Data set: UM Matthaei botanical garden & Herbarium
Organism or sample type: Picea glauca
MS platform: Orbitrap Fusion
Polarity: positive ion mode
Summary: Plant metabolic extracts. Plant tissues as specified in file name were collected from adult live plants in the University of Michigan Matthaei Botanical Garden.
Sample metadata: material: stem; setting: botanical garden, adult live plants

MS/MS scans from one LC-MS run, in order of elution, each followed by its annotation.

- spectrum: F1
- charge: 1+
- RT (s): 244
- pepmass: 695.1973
381.0969  100 <C21H17O7+>
127.0392  76 <C6H7O3+>
289.0703  53 <C15H13O6+>
123.0444  50 <C7H7O2+>
163.0393  44 <C9H7O3+>
393.0976  40 <C22H17O7+>
247.0601  40 <C13H11O5+>
271.0600  39 <C15H11O5+>
255.0647  27 <C15H11O4+>
533.1431  22 <C29H25O10+>
139.0390  21 <C7H7O3+>
135.0442  20 <C8H7O2+>
363.0860  18 <C21H15O6+>
257.0820  18 <C15H13O4+>
405.0992  17 <C23H17O7+>
85.0291  14 <C4H5O2+>
389.1032  10 <C23H17O6+>
259.0608  10 <C14H11O5+>
245.0811  9 <C14H13O4+>
515.1338  9 <C29H23O9+>
231.0665  8 <C13H11O4+>
151.0393  8 <C8H7O3+>
Call: C35H35O15+; most likely C35H34O15 as [M+H]+. No structure assigned.

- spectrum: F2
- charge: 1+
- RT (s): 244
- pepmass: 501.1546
377.1022  100 <C22H17O6+>
137.0599  73 <C8H9O2+>
391.1177  45 <C23H19O6+>
267.0653  33 <C16H11O4+>
245.0810  27 <C14H13O4+>
123.0443  22 <C7H7O2+>
231.0654  17 <C13H11O4+>
359.0916  14 <C22H15O5+>
378.1105  12 <C22H18O6+•>
317.0853  8
379.1183  8 <C22H19O6+>
460.0451  8
255.0655  6 <C15H11O4+>
334.6691  6
281.0801  5 <C17H13O4+>
249.0565  5
365.1029  4 <C21H17O6+>
341.0827  4 <C22H13O4+>
257.0811  4
373.1066  4
269.0808  3
213.0542  3
Call: C29H25O8+; most likely C29H24O8 as [M+H]+. No structure assigned.

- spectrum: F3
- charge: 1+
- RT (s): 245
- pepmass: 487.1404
377.1020  100 <C22H17O6+>
363.0861  83 <C21H15O6+>
243.0655  61 <C14H11O4+>
231.0654  53 <C13H11O4+>
123.0443  51 <C7H7O2+>
225.0548  46 <C14H9O3+>
364.0945  36 <C21H16O6+•>
335.0920  30 <C20H15O5+>
345.0757  29 <C21H13O5+>
267.0653  27 <C16H11O4+>
487.1401  26 <C28H23O8+ (precursor)>
359.0919  24 <C22H15O5+>
137.0232  22 <C7H5O3+>
253.0493  20 <C15H9O4+>
197.0601  19 <C13H9O2+>
331.0971  16 <C21H15O4+>
255.0646  15 <C15H11O4+>
341.0806  15 <C22H13O4+>
215.0707  13 <C13H11O3+>
469.1275  12 <C28H21O7+>
213.0543  9 <C13H9O3+>
451.1198  9 <C28H19O6+>
Call: C28H23O8+; most likely C28H22O8 as [M+H]+. No structure assigned.

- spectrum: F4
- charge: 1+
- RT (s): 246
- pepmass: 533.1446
123.0443  100 <C7H7O2+>
381.0974  85 <C21H17O7+>
363.0867  52 <C21H15O6+>
127.0395  50 <C6H7O3+>
271.0601  50 <C15H11O5+>
165.0549  47 <C9H9O3+>
203.0529  43
255.0649  33 <C15H11O4+>
163.0389  29 <C9H7O3+>
393.0973  28 <C22H17O7+>
147.0441  27 <C9H7O2+>
247.0599  22 <C13H11O5+>
243.0656  14 <C14H11O4+>
405.0983  14 <C23H17O7+>
345.0747  12 <C21H13O5+>
401.1588  12
311.0557  11 <C17H11O6+>
283.0598  11 <C16H11O5+>
257.0822  9 <C15H13O4+>
204.0756  8
515.1371  7
139.0396  7 <C7H7O3+>
Call: C29H25O10+; most likely C29H24O10 as [M+H]+. No structure assigned.

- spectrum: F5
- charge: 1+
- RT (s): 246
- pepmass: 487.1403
377.1015  100 <C22H17O6+>
363.0855  57 <C21H15O6+>
231.0654  56 <C13H11O4+>
123.0442  47 <C7H7O2+>
243.0659  46 <C14H11O4+>
267.0651  31 <C16H11O4+>
225.0542  28 <C14H9O3+>
364.0949  27 <C21H16O6+•>
345.0742  22
487.1397  20 <C28H23O8+ (precursor)>
255.0658  18 <C15H11O4+>
359.0923  18 <C22H15O5+>
137.0234  15 <C7H5O3+>
215.0702  14 <C13H11O3+>
335.0899  13
253.0490  12 <C15H9O4+>
341.0810  12 <C22H13O4+>
331.0966  10 <C21H15O4+>
365.1022  10 <C21H17O6+>
197.0595  10 <C13H9O2+>
244.0730  9
213.0548  8 <C13H9O3+>
Call: C28H23O8+; most likely C28H22O8 as [M+H]+. No structure assigned.

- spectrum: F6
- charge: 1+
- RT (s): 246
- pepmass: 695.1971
381.0968  100 <C21H17O7+>
363.0867  22 <C21H15O6+>
123.0443  17 <C7H7O2+>
127.0391  13 <C6H7O3+>
271.0597  12 <C15H11O5+>
393.0962  11 <C22H17O7+>
163.0388  8 <C9H7O3+>
165.0545  8 <C9H9O3+>
289.0711  6 <C15H13O6+>
405.0977  6 <C23H17O7+>
515.1324  6 <C29H23O9+>
533.1440  6 <C29H25O10+>
147.0439  5 <C9H7O2+>
423.1092  5 <C23H19O8+>
255.0643  4 <C15H11O4+>
85.0289  4
247.0602  3
243.0652  3
245.0816  3
139.0392  2
321.0765  2
135.0441  2
Call: C35H35O15+; most likely C35H34O15 as [M+H]+. No structure assigned.

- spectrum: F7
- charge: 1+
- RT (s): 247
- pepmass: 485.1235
375.0866  100 <C22H15O6+>
241.0494  60 <C14H9O4+>
243.0649  25 <C14H11O4+>
485.1241  23 <C28H21O8+ (precursor)>
213.0548  21 <C13H9O3+>
361.0715  13 <C21H13O6+>
123.0444  9 <C7H7O2+>
467.1131  8 <C28H19O7+>
225.0543  7 <C14H9O3+>
242.0566  6
363.0853  5 <C21H15O6+>
215.0717  4
345.0768  3
245.0818  3
453.1005  3
362.0782  3
347.0909  3
357.0747  3
197.0594  3
355.9225  2
Call: C28H21O8+; most likely C28H20O8 as [M+H]+. No structure assigned.
Candidates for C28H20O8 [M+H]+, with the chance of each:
- Oc1cc(O)cc(C2c3c(cc(O)c4c3ccc3cc(O)c(O)cc34)OC2c2ccc(O)c(O)c2)c1 0.10
- something else 0.90

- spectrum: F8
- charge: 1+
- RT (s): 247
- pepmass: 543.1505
381.0973  100 <C21H17O7+>
363.0864  38 <C21H15O6+>
271.0606  15 <C15H11O5+>
255.0656  5 <C15H11O4+>
321.0769  5 <C19H13O5+>
273.0765  3
293.0808  3
345.0752  3
335.0931  3
243.0653  3
461.0474  3
317.0806  2
383.1107  2
387.0889  2
125.0241  2
Call: The ion is C27H27O12+.

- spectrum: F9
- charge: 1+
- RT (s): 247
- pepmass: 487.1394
377.1021  100 <C22H17O6+>
123.0443  40 <C7H7O2+>
231.0653  36 <C13H11O4+>
267.0652  31 <C16H11O4+>
363.0866  15 <C21H15O6+>
359.0923  15 <C22H15O5+>
255.0653  14 <C15H11O4+>
243.0658  12 <C14H11O4+>
365.1031  10 <C21H17O6+>
364.0956  8
487.1403  8 <C28H23O8+ (precursor)>
245.0808  5 <C14H13O4+>
331.0965  5 <C21H15O4+>
335.0928  5 <C20H15O5+>
225.0544  5 <C14H9O3+>
137.0233  5 <C7H5O3+>
345.0754  5 <C21H13O5+>
213.0542  4
341.0817  4
215.0714  3
268.0734  3
135.0441  3
Call: C28H23O8+; most likely C28H22O8 as [M+H]+. No structure assigned.

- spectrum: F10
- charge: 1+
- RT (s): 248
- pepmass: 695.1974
381.0972  100 <C21H17O7+>
123.0446  21 <C7H7O2+>
127.0392  19 <C6H7O3+>
363.0858  18 <C21H15O6+>
163.0392  15 <C9H7O3+>
271.0611  13 <C15H11O5+>
393.0966  11 <C22H17O7+>
289.0706  6 <C15H13O6+>
165.0548  6 <C9H9O3+>
255.0649  6 <C15H11O4+>
533.1456  6 <C29H25O10+>
245.0814  6 <C14H13O4+>
423.1082  5 <C23H19O8+>
243.0658  5 <C14H11O4+>
247.0607  5 <C13H11O5+>
85.0290  5 <C4H5O2+>
405.0957  4 <C23H17O7+>
515.1333  4 <C29H23O9+>
135.0443  4
139.0390  4
244.0736  3
147.0440  3
Call: C35H35O15+; most likely C35H34O15 as [M+H]+. No structure assigned.

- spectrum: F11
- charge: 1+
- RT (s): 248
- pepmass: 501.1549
377.1021  100 <C22H17O6+>
460.0458  76
137.0598  59 <C8H9O2+>
391.1181  28 <C23H19O6+>
267.0652  28 <C16H11O4+>
245.0810  27 <C14H13O4+>
359.0919  21 <C22H15O5+>
394.0142  21
358.0135  19
123.0444  14 <C7H7O2+>
231.0650  11 <C13H11O4+>
255.0653  9 <C15H11O4+>
382.0149  9
378.1093  7
331.0952  7 <C21H15O4+>
400.0253  6
455.1202  5
257.0808  5 <C15H13O4+>
365.1023  5 <C21H17O6+>
370.0148  4
478.0565  4
379.1203  4
Call: C29H25O8+; most likely C29H24O8 as [M+H]+. No structure assigned.

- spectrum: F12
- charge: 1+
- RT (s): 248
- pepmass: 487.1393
377.1021  100 <C22H17O6+>
123.0443  40 <C7H7O2+>
231.0654  35 <C13H11O4+>
267.0652  29 <C16H11O4+>
365.1022  14 <C21H17O6+>
359.0915  14 <C22H15O5+>
255.0652  12 <C15H11O4+>
243.0652  5 <C14H11O4+>
487.1400  5 <C28H23O8+ (precursor)>
363.0861  5 <C21H15O6+>
364.0939  5
331.0967  5 <C21H15O4+>
245.0809  3
341.0819  3
213.0539  2
345.0769  2
469.1278  2
Call: The ion is C28H23O8+.

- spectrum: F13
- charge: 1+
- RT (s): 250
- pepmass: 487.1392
377.1022  100 <C22H17O6+>
123.0443  38 <C7H7O2+>
231.0653  35 <C13H11O4+>
267.0655  28 <C16H11O4+>
255.0656  15 <C15H11O4+>
359.0920  14 <C22H15O5+>
365.1016  11 <C21H17O6+>
363.0860  10 <C21H15O6+>
243.0658  7 <C14H11O4+>
487.1426  6 <C28H23O8+ (precursor)>
364.0942  6
225.0546  5 <C14H9O3+>
331.0966  5 <C21H15O4+>
245.0807  4 <C14H13O4+>
335.0916  4
341.0812  3
345.0749  3
333.0792  3
213.0540  3
137.0238  2
267.0381  2
317.0825  2
Call: The ion is C28H23O8+.

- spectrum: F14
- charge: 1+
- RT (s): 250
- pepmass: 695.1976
381.0971  100 <C21H17O7+>
127.0392  65 <C6H7O3+>
163.0391  48 <C9H7O3+>
363.0855  40 <C21H15O6+>
123.0443  38 <C7H7O2+>
271.0605  35 <C15H11O5+>
289.0710  28 <C15H13O6+>
393.0978  22 <C22H17O7+>
255.0653  19 <C15H11O4+>
139.0394  11 <C7H7O3+>
85.0289  11 <C4H5O2+>
245.0807  10 <C14H13O4+>
247.0609  10 <C13H11O5+>
405.0959  8 <C23H17O7+>
515.1342  8 <C29H23O9+>
243.0647  7 <C14H11O4+>
135.0442  7 <C8H7O2+>
478.5638  6
257.0819  6 <C15H13O4+>
409.0932  6 <C22H17O8+>
148.9996  5
97.0286  5 <C5H5O2+>
Call: C35H35O15+; most likely C35H34O15 as [M+H]+. No structure assigned.

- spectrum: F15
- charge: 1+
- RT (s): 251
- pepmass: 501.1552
377.1019  100 <C22H17O6+>
137.0599  51 <C8H9O2+>
245.0808  51 <C14H13O4+>
460.0460  41
391.1193  40 <C23H19O6+>
267.0654  35 <C16H11O4+>
359.0922  28 <C22H15O5+>
123.0444  25 <C7H7O2+>
257.0811  16 <C15H13O4+>
358.0134  16
317.0842  14
255.0656  13 <C15H11O4+>
378.1086  12 <C22H18O6+•>
231.0652  11 <C13H11O4+>
258.0874  11
394.0120  10
331.0963  9 <C21H15O4+>
379.1183  8 <C22H19O6+>
225.0553  7 <C14H9O3+>
207.0999  7
135.0437  7 <C8H7O2+>
197.0603  6 <C13H9O2+>
Call: C29H25O8+; most likely C29H24O8 as [M+H]+. No structure assigned.

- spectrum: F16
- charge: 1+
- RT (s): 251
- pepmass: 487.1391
377.1019  100 <C22H17O6+>
363.0863  73 <C21H15O6+>
243.0652  47 <C14H11O4+>
231.0651  45 <C13H11O4+>
487.1401  43 <C28H23O8+ (precursor)>
123.0443  34 <C7H7O2+>
225.0547  30 <C14H9O3+>
364.0946  29 <C21H16O6+•>
345.0762  24 <C21H13O5+>
359.0915  22 <C22H15O5+>
267.0652  20 <C16H11O4+>
335.0922  19 <C20H15O5+>
469.1281  16 <C28H21O7+>
137.0235  14 <C7H5O3+>
253.0499  14 <C15H9O4+>
255.0656  13 <C15H11O4+>
341.0799  12 <C22H13O4+>
197.0599  11 <C13H9O2+>
215.0704  10 <C13H11O3+>
331.0966  10 <C21H15O4+>
451.1167  8 <C28H19O6+>
213.0545  7 <C13H9O3+>
Call: C28H23O8+; most likely C28H22O8 as [M+H]+. No structure assigned.

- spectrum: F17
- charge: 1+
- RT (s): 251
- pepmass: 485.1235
375.0864  100 <C22H15O6+>
241.0496  65 <C14H9O4+>
243.0656  27 <C14H11O4+>
485.1275  24 <C28H21O8+ (precursor)>
213.0549  23 <C13H9O3+>
361.0697  12 <C21H13O6+>
225.0553  10 <C14H9O3+>
363.0872  9 <C21H15O6+>
123.0444  9 <C7H7O2+>
467.1144  7 <C28H19O7+>
245.0805  6 <C14H13O4+>
242.0580  5
282.0938  5
419.1369  4
215.0699  4
449.1035  3
362.0794  3
357.0751  2
244.0700  2
347.0888  2
345.0776  2
Call: C28H21O8+; most likely C28H20O8 as [M+H]+. No structure assigned.
Candidates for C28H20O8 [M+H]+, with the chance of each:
- Oc1cc(O)cc(C2c3c(cc(O)c4c3ccc3cc(O)c(O)cc34)OC2c2ccc(O)c(O)c2)c1 0.10
- something else 0.90

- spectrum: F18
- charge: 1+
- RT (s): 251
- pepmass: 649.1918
377.1017  100 <C22H17O6+>
363.0863  70 <C21H15O6+>
487.1385  67 <C28H23O8+>
243.0653  44 <C14H11O4+>
231.0652  38 <C13H11O4+>
123.0443  25 <C7H7O2+>
364.0948  23 <C21H16O6+•>
255.0653  20 <C15H11O4+>
225.0547  20 <C14H9O3+>
345.0757  19 <C21H13O5+>
267.0654  19 <C16H11O4+>
359.0917  19 <C22H15O5+>
85.0291  16 <C4H5O2+>
499.1375  15 <C29H23O8+>
469.1275  14 <C28H21O7+>
335.0905  11 <C20H15O5+>
215.0705  10 <C13H11O3+>
253.0495  10 <C15H9O4+>
365.1004  9
137.0235  8 <C7H5O3+>
341.0800  8 <C22H13O4+>
331.0957  7 <C21H15O4+>
Call: C34H33O13+; most likely C34H32O13 as [M+H]+. No structure assigned.

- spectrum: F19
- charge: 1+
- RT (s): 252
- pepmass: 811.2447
499.1390  100 <C29H23O8+>
231.0655  57 <C13H11O4+>
511.1398  56 <C30H23O8+>
243.0653  53 <C14H11O4+>
363.0862  44 <C21H15O6+>
377.1020  41 <C22H17O6+>
487.1396  40 <C28H23O8+>
147.0442  35 <C9H7O2+>
255.0654  31 <C15H11O4+>
389.1014  30 <C23H17O6+>
401.1013  28 <C24H17O6+>
529.1515  26 <C30H25O9+>
553.1499  26 <C32H25O9+>
123.0444  25 <C7H7O2+>
85.0289  24 <C4H5O2+>
267.0644  23 <C16H11O4+>
497.1226  20 <C29H21O8+>
365.1031  19 <C21H17O6+>
189.0547  18 <C11H9O3+>
523.1378  17 <C31H23O8+>
595.1578  16
481.1290  15 <C29H21O7+>
Call: C40H43O18+; most likely C40H42O18 as [M+H]+. No structure assigned. Class: 2-arylbenzofuran flavonoids.

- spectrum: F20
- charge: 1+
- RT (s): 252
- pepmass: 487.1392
377.1018  100 <C22H17O6+>
363.0861  87 <C21H15O6+>
243.0653  71 <C14H11O4+>
231.0653  53 <C13H11O4+>
225.0546  48 <C14H9O3+>
123.0443  44 <C7H7O2+>
364.0941  41 <C21H16O6+•>
345.0759  33 <C21H13O5+>
359.0915  32 <C22H15O5+>
487.1389  29 <C28H23O8+ (precursor)>
267.0651  28 <C16H11O4+>
335.0915  25 <C20H15O5+>
253.0494  23 <C15H9O4+>
137.0233  22 <C7H5O3+>
197.0597  19 <C13H9O2+>
255.0649  18 <C15H11O4+>
341.0806  17 <C22H13O4+>
215.0703  17 <C13H11O3+>
469.1286  16 <C28H21O7+>
331.0967  16 <C21H15O4+>
213.0548  10 <C13H9O3+>
451.1174  9 <C28H19O6+>
Call: C28H23O8+; most likely C28H22O8 as [M+H]+. No structure assigned.

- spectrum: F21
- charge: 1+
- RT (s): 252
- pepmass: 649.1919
377.1019  100 <C22H17O6+>
487.1387  85 <C28H23O8+>
363.0862  74 <C21H15O6+>
243.0652  48 <C14H11O4+>
231.0651  44 <C13H11O4+>
123.0443  28 <C7H7O2+>
225.0546  23 <C14H9O3+>
359.0913  21 <C22H15O5+>
267.0650  20 <C16H11O4+>
255.0654  20 <C15H11O4+>
364.0942  18 <C21H16O6+•>
499.1382  18 <C29H23O8+>
345.0762  18 <C21H13O5+>
85.0290  18 <C4H5O2+>
335.0917  15 <C20H15O5+>
469.1266  14 <C28H21O7+>
137.0235  13 <C7H5O3+>
253.0493  9 <C15H9O4+>
511.1375  9 <C30H23O8+>
215.0702  9 <C13H11O3+>
341.0815  8 <C22H13O4+>
147.0442  8 <C9H7O2+>
Call: C34H33O13+; most likely C34H32O13 as [M+H]+. No structure assigned.

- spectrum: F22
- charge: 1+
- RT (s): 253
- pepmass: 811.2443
499.1393  100 <C29H23O8+>
377.1013  51 <C22H17O6+>
511.1384  50 <C30H23O8+>
243.0657  46 <C14H11O4+>
231.0652  44 <C13H11O4+>
487.1363  37
363.0872  34 <C21H15O6+>
147.0439  34 <C9H7O2+>
255.0659  32 <C15H11O4+>
389.1021  30 <C23H17O6+>
401.1008  27 <C24H17O6+>
267.0652  24 <C16H11O4+>
85.0291  24 <C4H5O2+>
529.1491  23 <C30H25O9+>
553.1527  22 <C32H25O9+>
123.0442  21 <C7H7O2+>
365.1008  17 <C21H17O6+>
481.1265  15 <C29H21O7+>
577.1517  13
595.1604  13
613.1679  13 <C34H29O11+>
535.1378  13
Call: C40H43O18+; most likely C40H42O18 as [M+H]+. No structure assigned. Class: 2-arylbenzofuran flavonoids.

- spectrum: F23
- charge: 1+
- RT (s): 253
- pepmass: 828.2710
487.1390  100 <C28H23O8+>
377.1022  46 <C22H17O6+>
363.0860  27 <C21H15O6+>
243.0661  16 <C14H11O4+>
231.0651  13 <C13H11O4+>
469.1254  10
364.0936  8
123.0444  7 <C7H7O2+>
267.0660  6 <C16H11O4+>
85.0290  5 <C4H5O2+>
359.0925  5 <C22H15O5+>
345.0745  5 <C21H13O5+>
335.0911  4
365.1021  4
225.0557  3
451.1194  3
499.1390  3
253.0507  2
511.1410  2
145.0507  2
780.6539  2
255.0651  2
Call: C40H46NO18+; most likely C40H42O18 as [M+NH4]+. No structure assigned.

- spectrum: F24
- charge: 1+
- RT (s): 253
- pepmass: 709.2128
127.0392  100 <C6H7O3+>
163.0391  41 <C9H7O3+>
271.0604  40 <C15H11O5+>
289.0710  34 <C15H13O6+>
395.1137  30 <C22H19O7+>
259.0963  28 <C15H15O4+>
139.0390  27 <C7H7O3+>
135.0440  23 <C8H7O2+>
123.0443  20 <C7H7O2+>
247.0610  16 <C13H11O5+>
269.0812  14 <C16H13O4+>
151.0392  10 <C8H7O3+>
407.1116  10 <C23H19O7+>
261.0753  10 <C14H13O5+>
137.0598  9 <C8H9O2+>
287.0560  7 <C15H11O6+>
377.1015  7 <C22H17O6+>
259.0602  6 <C14H11O5+>
379.1192  6 <C22H19O6+>
187.0384  4 <C11H7O3+>
547.1566  4
85.0288  4 <C4H5O2+>
Call: C36H37O15+; most likely C36H36O15 as [M+H]+. No structure assigned.

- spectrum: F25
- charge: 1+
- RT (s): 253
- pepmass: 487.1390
377.1019  100 <C22H17O6+>
363.0862  79 <C21H15O6+>
243.0653  66 <C14H11O4+>
231.0652  52 <C13H11O4+>
225.0547  42 <C14H9O3+>
123.0444  40 <C7H7O2+>
364.0941  38 <C21H16O6+•>
345.0764  31 <C21H13O5+>
359.0919  29 <C22H15O5+>
335.0922  24 <C20H15O5+>
487.1408  24 <C28H23O8+ (precursor)>
267.0651  23 <C16H11O4+>
137.0234  20 <C7H5O3+>
197.0601  19 <C13H9O2+>
341.0811  17 <C22H13O4+>
331.0963  17 <C21H15O4+>
253.0493  16 <C15H9O4+>
215.0705  16 <C13H11O3+>
255.0652  15 <C15H11O4+>
469.1298  12 <C28H21O7+>
213.0552  10 <C13H9O3+>
451.1197  9 <C28H19O6+>
Call: C28H23O8+; most likely C28H22O8 as [M+H]+. No structure assigned.
